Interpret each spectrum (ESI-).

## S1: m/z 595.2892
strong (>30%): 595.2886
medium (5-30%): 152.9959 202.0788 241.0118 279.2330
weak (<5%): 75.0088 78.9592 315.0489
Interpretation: Level 3: LPI 18:2 | C27H49O12P | [M-H]-. Double-bond position and branching are not determined.
Peaks:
- 75.0088 C2H3O3-
- 78.9592 O3P-
- 152.9959 C3H6O5P-
- 241.0118 C6H10O8P-
- 279.2330 C18H31O2-
- 315.0489 C9H16O10P-
- 595.2886 C27H48O12P- (precursor)

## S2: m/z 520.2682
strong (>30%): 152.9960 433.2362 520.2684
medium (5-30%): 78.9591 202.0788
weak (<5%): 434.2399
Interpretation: Likely formula C24H44NO9P ([M-H]-, ion C24H43NO9P-). Likely class: Glycerophospholipids. Confidence 0.99.
Peaks:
- 78.9591 O3P-
- 152.9960 C3H6O5P-
- 433.2362 C21H38O7P-
- 520.2684 C24H43NO9P- (precursor)

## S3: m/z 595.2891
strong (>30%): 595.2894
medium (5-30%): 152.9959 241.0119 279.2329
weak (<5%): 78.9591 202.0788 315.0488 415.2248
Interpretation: [M-H]- of LPI 18:2, C27H49O12P (rule-based lipid annotation).
Peaks:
- 78.9591 O3P-
- 152.9959 C3H6O5P-
- 241.0119 C6H10O8P-
- 279.2329 C18H31O2-
- 315.0488 C9H16O10P-
- 415.2248 C21H36O6P-
- 595.2894 C27H48O12P- (precursor)

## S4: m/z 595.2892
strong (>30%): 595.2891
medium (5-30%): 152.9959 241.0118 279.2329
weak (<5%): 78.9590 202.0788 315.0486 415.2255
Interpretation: [M-H]- of LPI 18:2, C27H49O12P (rule-based lipid annotation). Double-bond position and branching are not determined.
Peaks:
- 78.9590 O3P-
- 152.9959 C3H6O5P-
- 241.0118 C6H10O8P-
- 279.2329 C18H31O2-
- 315.0486 C9H16O10P-
- 415.2255 C21H36O6P-
- 595.2891 C27H48O12P- (precursor)

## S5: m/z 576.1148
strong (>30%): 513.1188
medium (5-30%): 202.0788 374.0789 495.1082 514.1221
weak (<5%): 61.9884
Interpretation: C29H22NO12- fits the precursor and fragments; [M-H]- of C29H23NO12. Structure not assigned.
